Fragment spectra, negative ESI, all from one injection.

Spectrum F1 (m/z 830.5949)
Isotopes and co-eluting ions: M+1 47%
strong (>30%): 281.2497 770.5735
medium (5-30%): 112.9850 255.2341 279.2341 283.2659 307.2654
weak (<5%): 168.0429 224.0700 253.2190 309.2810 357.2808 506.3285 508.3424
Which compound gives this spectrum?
Head-group and chain ions give phosphatidylcholine: PC 18:1_18:1, C44H84NO8P, [M+HCOO]-. Chain lengths come from the fragments; sn-positions and double-bond positions are open. Observed at 664 s. CE 25.
Peak assignments: m/z 255.2341 C16H31O2-; m/z 279.2341 C18H31O2-; m/z 281.2497 C18H33O2-; m/z 283.2659 C18H35O2-; m/z 307.2654 C20H35O2-; m/z 770.5735 C43H81NO8P-

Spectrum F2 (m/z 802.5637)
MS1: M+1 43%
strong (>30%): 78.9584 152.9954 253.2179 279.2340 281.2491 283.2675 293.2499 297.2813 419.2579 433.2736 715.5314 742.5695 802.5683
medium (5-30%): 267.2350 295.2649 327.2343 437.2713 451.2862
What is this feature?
PS 18:1_19:0, C43H82NO10P, [M-H]-; phosphatidylserine by its class-specific fragments. Observed at 665 s. CE 25.
Peak assignments: m/z 78.9584 O3P-; m/z 152.9954 C3H6O5P-; m/z 253.2179 C16H29O2-; m/z 279.2340 C18H31O2-; m/z 281.2491 C18H33O2-; m/z 293.2499 C19H33O2-; m/z 295.2649 C19H35O2-; m/z 297.2813 C19H37O2-; m/z 327.2343 C22H31O2-; m/z 419.2579 C21H40O6P-; m/z 433.2736 C22H42O6P-; m/z 437.2713 C28H37O4-; m/z 451.2862 C25H42NO4P-•; m/z 715.5314 C40H76O8P-; m/z 802.5683 precursor

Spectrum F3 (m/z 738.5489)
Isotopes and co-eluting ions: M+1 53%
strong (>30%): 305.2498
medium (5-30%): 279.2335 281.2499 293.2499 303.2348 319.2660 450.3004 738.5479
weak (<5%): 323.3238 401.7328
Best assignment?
C42H77NO7P-; most likely C42H78NO7P as [M-H]-. No structure assigned. Class: Glycerophospholipids. Confidence 0.97. Observed at 676 s. CE 25.
Peak assignments: m/z 279.2335 C18H31O2-; m/z 281.2499 C18H33O2-; m/z 293.2499 C19H33O2-; m/z 303.2348 C20H31O2-; m/z 305.2498 C20H33O2-; m/z 319.2660 C21H35O2-; m/z 450.3004 C22H45NO6P-; m/z 738.5479 precursor

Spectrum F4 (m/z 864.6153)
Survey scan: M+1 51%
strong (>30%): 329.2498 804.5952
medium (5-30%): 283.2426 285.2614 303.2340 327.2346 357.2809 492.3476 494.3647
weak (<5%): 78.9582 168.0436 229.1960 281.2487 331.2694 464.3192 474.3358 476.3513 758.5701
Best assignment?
C49H87NO9P-; most likely C48H86NO7P as [M+HCOO]-. No structure assigned. Class: Glycerophospholipids. Confidence 0.95. Observed at 666 s. CE 25.
Peak assignments: m/z 303.2340 C20H31O2-; m/z 327.2346 C22H31O2-; m/z 329.2498 C22H33O2-; m/z 357.2809 C24H37O2-; m/z 492.3476 C25H51NO6P-; m/z 494.3647 C32H48NO3-; m/z 804.5952 C47H83NO7P-

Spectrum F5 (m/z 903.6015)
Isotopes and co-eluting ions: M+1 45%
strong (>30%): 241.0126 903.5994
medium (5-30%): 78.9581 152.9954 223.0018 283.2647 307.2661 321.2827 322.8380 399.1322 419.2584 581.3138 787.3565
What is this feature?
Head-group and chain ions give phosphatidylinositol: PI 18:0_21:2, C48H89O13P, [M-H]-. Observed at 672 s. CE 25.
Peak assignments: m/z 152.9954 C3H6O5P-; m/z 223.0018 C6H8O7P-; m/z 241.0126 C6H10O8P-; m/z 283.2647 C18H35O2-; m/z 307.2661 C20H35O2-; m/z 419.2584 C21H40O6P-; m/z 903.5994 precursor

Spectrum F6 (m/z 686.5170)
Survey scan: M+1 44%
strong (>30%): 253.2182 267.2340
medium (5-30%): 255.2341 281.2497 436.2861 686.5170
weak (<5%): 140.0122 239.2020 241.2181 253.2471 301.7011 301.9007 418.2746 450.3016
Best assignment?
C38H73NO7P-; most likely C38H74NO7P as [M-H]-. No structure assigned. Class: Glycerophospholipids. Confidence 0.99. Observed at 664 s. CE 25.
Peak assignments: m/z 241.2181 C15H29O2-; m/z 253.2182 C16H29O2-; m/z 255.2341 C16H31O2-; m/z 267.2340 C17H31O2-; m/z 281.2497 C18H33O2-; m/z 686.5170 precursor

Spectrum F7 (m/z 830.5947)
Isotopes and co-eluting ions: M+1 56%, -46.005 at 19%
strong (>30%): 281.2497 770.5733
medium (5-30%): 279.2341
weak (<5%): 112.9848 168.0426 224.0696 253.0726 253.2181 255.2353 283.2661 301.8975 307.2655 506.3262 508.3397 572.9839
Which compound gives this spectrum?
Lipid: PC 18:1_18:1 (C44H84NO8P, [M+HCOO]-). Chain lengths come from the fragments; sn-positions and double-bond positions are open. Observed at 678 s. CE 25.
Peak assignments: m/z 279.2341 C18H31O2-; m/z 281.2497 C18H33O2-; m/z 283.2661 C18H35O2-; m/z 770.5733 C43H81NO8P-

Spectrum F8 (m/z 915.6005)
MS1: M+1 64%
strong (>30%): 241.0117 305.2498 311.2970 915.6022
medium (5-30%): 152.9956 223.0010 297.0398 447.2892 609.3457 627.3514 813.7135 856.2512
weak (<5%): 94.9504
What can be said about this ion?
PI 20:0_20:3, C49H89O13P, [M-H]-; phosphatidylinositol by its class-specific fragments. Double-bond positions are not determined. Observed at 676 s. CE 25.
Peak assignments: m/z 152.9956 C3H6O5P-; m/z 241.0117 C6H10O8P-; m/z 297.0398 C9H14O9P-; m/z 305.2498 C20H33O2-; m/z 311.2970 C20H39O2-; m/z 447.2892 C23H44O6P-; m/z 915.6022 precursor

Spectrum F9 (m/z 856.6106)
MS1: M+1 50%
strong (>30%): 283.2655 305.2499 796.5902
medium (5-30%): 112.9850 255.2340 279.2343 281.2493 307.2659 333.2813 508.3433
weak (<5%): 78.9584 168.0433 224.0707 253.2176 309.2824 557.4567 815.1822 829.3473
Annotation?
[M+HCOO]- of PC 38:3, C46H86NO8P (rule-based lipid annotation). Observed at 674 s. CE 25.
Peak assignments: m/z 255.2340 C16H31O2-; m/z 279.2343 C18H31O2-; m/z 281.2493 C18H33O2-; m/z 283.2655 C18H35O2-; m/z 305.2499 C20H33O2-; m/z 307.2659 C20H35O2-; m/z 333.2813 C22H37O2-; m/z 508.3433 C25H51NO7P-; m/z 796.5902 C45H83NO8P-

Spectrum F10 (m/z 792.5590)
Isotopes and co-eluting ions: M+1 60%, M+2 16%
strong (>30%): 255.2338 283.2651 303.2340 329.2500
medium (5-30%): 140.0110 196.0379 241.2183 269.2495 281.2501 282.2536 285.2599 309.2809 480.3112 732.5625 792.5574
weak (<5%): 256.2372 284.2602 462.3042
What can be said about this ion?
[M-H]- of PE 18:0_22:5, C45H80NO8P (rule-based lipid annotation). Observed at 665 s. CE 25.
Peak assignments: m/z 196.0379 C5H11NO5P-; m/z 241.2183 C15H29O2-; m/z 255.2338 C16H31O2-; m/z 269.2495 C17H33O2-; m/z 281.2501 C18H33O2-; m/z 283.2651 C18H35O2-; m/z 285.2599 C21H33-; m/z 303.2340 C20H31O2-; m/z 309.2809 C20H37O2-; m/z 329.2500 C22H33O2-; m/z 480.3112 C23H47NO7P-; m/z 792.5574 precursor

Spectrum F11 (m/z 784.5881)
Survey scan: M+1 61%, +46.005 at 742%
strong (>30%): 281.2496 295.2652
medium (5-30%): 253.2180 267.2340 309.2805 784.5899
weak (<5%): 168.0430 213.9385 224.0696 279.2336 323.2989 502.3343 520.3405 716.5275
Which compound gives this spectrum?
C44H83NO8P-; most likely C44H84NO8P as [M-H]-. No structure assigned. Class: Glycerophospholipids. Confidence 0.98. Observed at 667 s. CE 25.
Peak assignments: m/z 253.2180 C16H29O2-; m/z 267.2340 C17H31O2-; m/z 281.2496 C18H33O2-; m/z 295.2652 C19H35O2-; m/z 309.2805 C20H37O2-; m/z 784.5899 precursor

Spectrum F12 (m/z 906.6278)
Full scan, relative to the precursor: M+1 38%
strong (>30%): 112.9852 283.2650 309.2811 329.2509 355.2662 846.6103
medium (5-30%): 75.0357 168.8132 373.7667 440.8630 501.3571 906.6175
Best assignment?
C51H89NO10P-; most likely C50H88NO8P as [M+HCOO]-. No structure assigned. Class: Glycerophospholipids. Confidence 0.90. Observed at 664 s. CE 25.
Peak assignments: m/z 283.2650 C18H35O2-; m/z 309.2811 C20H37O2-; m/z 355.2662 C24H35O2-; m/z 501.3571 C24H54O8P-; m/z 906.6175 precursor

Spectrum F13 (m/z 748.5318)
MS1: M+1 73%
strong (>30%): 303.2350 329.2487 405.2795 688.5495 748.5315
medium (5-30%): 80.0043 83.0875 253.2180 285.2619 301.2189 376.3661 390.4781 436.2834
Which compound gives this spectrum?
C43H75NO7P-; most likely C43H76NO7P as [M-H]-. No structure assigned. Class: Glycerophospholipids. Confidence 0.93. Observed at 673 s. CE 25.
Peak assignments: m/z 83.0875 C6H11-; m/z 253.2180 C16H29O2-; m/z 301.2189 C20H29O2-; m/z 329.2487 C22H33O2-; m/z 405.2795 C21H42O5P-; m/z 436.2834 C21H43NO6P-; m/z 748.5315 precursor

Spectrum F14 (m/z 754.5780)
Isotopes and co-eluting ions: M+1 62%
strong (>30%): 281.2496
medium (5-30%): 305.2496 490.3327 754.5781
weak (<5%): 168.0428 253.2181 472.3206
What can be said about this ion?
Ion formula C43H81NO7P-; adduct and structure open. Class: Glycerophospholipids. Confidence 0.98. Observed at 666 s. CE 25.
Peak assignments: m/z 281.2496 C18H33O2-; m/z 305.2496 C20H33O2-; m/z 490.3327 C25H49NO6P-; m/z 754.5781 precursor

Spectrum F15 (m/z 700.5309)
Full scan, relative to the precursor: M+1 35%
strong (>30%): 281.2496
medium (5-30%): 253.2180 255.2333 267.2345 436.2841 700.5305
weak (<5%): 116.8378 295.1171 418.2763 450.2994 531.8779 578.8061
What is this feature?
C39H75NO7P-; most likely C39H76NO7P as [M-H]-. No structure assigned. Class: Glycerophospholipids. Confidence 0.98. Observed at 676 s. CE 25.
Peak assignments: m/z 253.2180 C16H29O2-; m/z 255.2333 C16H31O2-; m/z 267.2345 C17H31O2-; m/z 281.2496 C18H33O2-; m/z 436.2841 C21H43NO6P-; m/z 700.5305 precursor

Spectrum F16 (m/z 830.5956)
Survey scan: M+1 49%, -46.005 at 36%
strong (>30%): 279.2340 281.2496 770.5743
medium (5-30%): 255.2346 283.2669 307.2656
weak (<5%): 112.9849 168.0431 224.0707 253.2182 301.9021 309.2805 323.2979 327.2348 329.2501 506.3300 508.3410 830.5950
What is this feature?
[M+HCOO]- of PC 18:1_18:1, C44H84NO8P (rule-based lipid annotation). Chain lengths come from the fragments; sn-positions and double-bond positions are open. Observed at 671 s. CE 25.
Peak assignments: m/z 255.2346 C16H31O2-; m/z 279.2340 C18H31O2-; m/z 281.2496 C18H33O2-; m/z 307.2656 C20H35O2-; m/z 770.5743 C43H81NO8P-; m/z 830.5950 precursor

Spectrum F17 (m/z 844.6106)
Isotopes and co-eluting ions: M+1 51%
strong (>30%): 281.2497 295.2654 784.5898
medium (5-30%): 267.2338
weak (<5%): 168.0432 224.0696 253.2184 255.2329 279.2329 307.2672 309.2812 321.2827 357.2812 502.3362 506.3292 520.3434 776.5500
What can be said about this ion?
Fragments are those of a phosphatidylcholine. Mass fits PC 18:1_19:1, C45H86NO8P, as [M+HCOO]-. Chain lengths come from the fragments; sn-positions and double-bond positions are open. Observed at 675 s. CE 25.
Peak assignments: m/z 255.2329 C16H31O2-; m/z 267.2338 C17H31O2-; m/z 281.2497 C18H33O2-; m/z 295.2654 C19H35O2-; m/z 309.2812 C20H37O2-; m/z 520.3434 C26H51NO7P-; m/z 784.5898 C44H83NO8P-

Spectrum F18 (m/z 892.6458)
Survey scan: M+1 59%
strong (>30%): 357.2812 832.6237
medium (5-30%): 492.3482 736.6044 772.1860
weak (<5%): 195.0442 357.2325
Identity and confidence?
C51H91NO9P-; most likely C50H90NO7P as [M+HCOO]-. No structure assigned. Class: Glycerophospholipids. Confidence 0.96. Observed at 674 s. CE 25.
Peak assignments: m/z 195.0442 C6H12O5P-; m/z 357.2812 C24H37O2-; m/z 492.3482 C25H51NO6P-; m/z 736.6044 C44H83NO5P-; m/z 832.6237 C49H87NO7P-

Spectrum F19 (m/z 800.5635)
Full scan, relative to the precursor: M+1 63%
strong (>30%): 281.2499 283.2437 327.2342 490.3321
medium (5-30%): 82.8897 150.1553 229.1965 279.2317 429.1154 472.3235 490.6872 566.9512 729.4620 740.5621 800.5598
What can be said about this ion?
C47H79NO7P-; most likely C47H80NO7P as [M-H]-. No structure assigned. Class: Glycerophospholipids. Confidence 0.91. Observed at 677 s. CE 25.
Peak assignments: m/z 229.1965 C17H25-; m/z 281.2499 C18H33O2-; m/z 283.2437 C21H31-; m/z 327.2342 C22H31O2-; m/z 490.3321 C25H49NO6P-; m/z 800.5598 precursor

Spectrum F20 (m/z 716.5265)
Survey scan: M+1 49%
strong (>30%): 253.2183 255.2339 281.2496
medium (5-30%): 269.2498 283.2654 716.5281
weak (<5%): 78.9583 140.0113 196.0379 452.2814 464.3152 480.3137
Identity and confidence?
Fragments are those of a phosphatidylethanolamine. Mass fits PE 16:0_18:1, C39H76NO8P, as [M-H]-. Double-bond positions are not determined. Observed at 677 s. CE 25.
Peak assignments: m/z 253.2183 C16H29O2-; m/z 255.2339 C16H31O2-; m/z 269.2498 C17H33O2-; m/z 281.2496 C18H33O2-; m/z 283.2654 C18H35O2-; m/z 716.5281 precursor

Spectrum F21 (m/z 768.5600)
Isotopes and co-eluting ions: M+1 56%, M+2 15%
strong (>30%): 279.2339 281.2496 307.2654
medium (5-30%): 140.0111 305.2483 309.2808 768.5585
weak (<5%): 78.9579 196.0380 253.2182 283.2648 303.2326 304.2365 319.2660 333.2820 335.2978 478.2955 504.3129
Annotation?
Level 3: PE 18:1_20:2 | C43H80NO8P | [M-H]-. Chain lengths come from the fragments; sn-positions and double-bond positions are open. Observed at 676 s. CE 25.
Peak assignments: m/z 196.0380 C5H11NO5P-; m/z 279.2339 C18H31O2-; m/z 281.2496 C18H33O2-; m/z 307.2654 C20H35O2-; m/z 309.2808 C20H37O2-; m/z 768.5585 precursor

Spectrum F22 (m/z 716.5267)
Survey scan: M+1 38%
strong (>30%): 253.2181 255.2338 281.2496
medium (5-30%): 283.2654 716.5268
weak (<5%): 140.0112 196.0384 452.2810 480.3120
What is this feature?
phosphatidylethanolamine; PE 34:1; C39H76NO8P; [M-H]-. Observed at 671 s. CE 25.
Peak assignments: m/z 140.0112 C2H7NO4P-; m/z 253.2181 C16H29O2-; m/z 255.2338 C16H31O2-; m/z 281.2496 C18H33O2-; m/z 283.2654 C18H35O2-; m/z 716.5268 precursor

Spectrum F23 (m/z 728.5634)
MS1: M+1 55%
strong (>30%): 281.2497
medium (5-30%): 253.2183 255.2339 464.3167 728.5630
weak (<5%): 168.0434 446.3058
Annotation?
C41H79NO7P-; most likely C41H80NO7P as [M-H]-. No structure assigned. Class: Glycerophospholipids. Confidence 0.98. Observed at 674 s. CE 25.
Peak assignments: m/z 253.2183 C16H29O2-; m/z 255.2339 C16H31O2-; m/z 281.2497 C18H33O2-; m/z 464.3167 C23H47NO6P-; m/z 728.5630 precursor

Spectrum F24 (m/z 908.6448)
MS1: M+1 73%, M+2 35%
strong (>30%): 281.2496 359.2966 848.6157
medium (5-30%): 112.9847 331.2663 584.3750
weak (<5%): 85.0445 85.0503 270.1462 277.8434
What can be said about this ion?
PC 18:1_24:4, C50H90NO8P, [M+HCOO]-; phosphatidylcholine by its class-specific fragments. Observed at 676 s. CE 25.
Peak assignments: m/z 281.2496 C18H33O2-; m/z 359.2966 C24H39O2-; m/z 584.3750 C31H55NO7P-

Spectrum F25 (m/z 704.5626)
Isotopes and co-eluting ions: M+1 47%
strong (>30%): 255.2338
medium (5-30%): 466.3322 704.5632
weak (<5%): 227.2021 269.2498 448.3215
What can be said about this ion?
Ion formula C39H79NO7P-; adduct and structure open. Class: Glycerophospholipids. Confidence 0.98. Observed at 675 s. CE 25.
Peak assignments: m/z 255.2338 C16H31O2-; m/z 466.3322 C23H49NO6P-; m/z 704.5632 precursor

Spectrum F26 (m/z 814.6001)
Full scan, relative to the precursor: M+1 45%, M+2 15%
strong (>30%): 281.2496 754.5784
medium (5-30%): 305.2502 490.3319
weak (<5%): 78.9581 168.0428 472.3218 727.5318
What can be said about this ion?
C45H85NO9P-; most likely C44H84NO7P as [M+HCOO]-. No structure assigned. Class: Glycerophospholipids. Confidence 0.96. Observed at 666 s. CE 25.
Peak assignments: m/z 281.2496 C18H33O2-; m/z 305.2502 C20H33O2-; m/z 490.3319 C25H49NO6P-; m/z 754.5784 C43H81NO7P-

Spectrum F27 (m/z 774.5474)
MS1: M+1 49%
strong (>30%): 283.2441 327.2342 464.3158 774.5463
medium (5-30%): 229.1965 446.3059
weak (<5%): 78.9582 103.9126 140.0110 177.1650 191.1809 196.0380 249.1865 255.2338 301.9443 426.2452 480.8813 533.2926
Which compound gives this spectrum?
Ion formula C45H77NO7P-; adduct and structure open. Class: Glycerophospholipids. Confidence 1.00. Observed at 676 s. CE 25.
Peak assignments: m/z 229.1965 C17H25-; m/z 283.2441 C21H31-; m/z 327.2342 C22H31O2-; m/z 446.3059 C23H45NO5P-; m/z 464.3158 C23H47NO6P-; m/z 774.5463 precursor

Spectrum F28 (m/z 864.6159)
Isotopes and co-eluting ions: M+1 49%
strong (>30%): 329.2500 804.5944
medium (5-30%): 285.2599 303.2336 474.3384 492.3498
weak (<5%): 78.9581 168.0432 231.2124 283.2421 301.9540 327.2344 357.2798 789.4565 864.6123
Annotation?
C49H87NO9P-; most likely C48H86NO7P as [M+HCOO]-. No structure assigned. Class: Glycerophospholipids. Confidence 0.97. Observed at 673 s. CE 25.
Peak assignments: m/z 285.2599 C21H33-; m/z 303.2336 C20H31O2-; m/z 329.2500 C22H33O2-; m/z 474.3384 C32H44NO2-; m/z 804.5944 C47H83NO7P-; m/z 864.6123 precursor

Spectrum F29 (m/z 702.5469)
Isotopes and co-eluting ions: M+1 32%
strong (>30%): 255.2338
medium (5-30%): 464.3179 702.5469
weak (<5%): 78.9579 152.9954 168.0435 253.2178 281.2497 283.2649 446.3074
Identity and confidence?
C39H77NO7P-; most likely C39H78NO7P as [M-H]-. No structure assigned. Class: Glycerophospholipids. Confidence 0.99. Observed at 670 s. CE 25.
Peak assignments: m/z 255.2338 C16H31O2-; m/z 702.5469 precursor

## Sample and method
Organism or sample type: Homo sapiens
Acquired on: ABI Sciex 6600 TripleTOF
This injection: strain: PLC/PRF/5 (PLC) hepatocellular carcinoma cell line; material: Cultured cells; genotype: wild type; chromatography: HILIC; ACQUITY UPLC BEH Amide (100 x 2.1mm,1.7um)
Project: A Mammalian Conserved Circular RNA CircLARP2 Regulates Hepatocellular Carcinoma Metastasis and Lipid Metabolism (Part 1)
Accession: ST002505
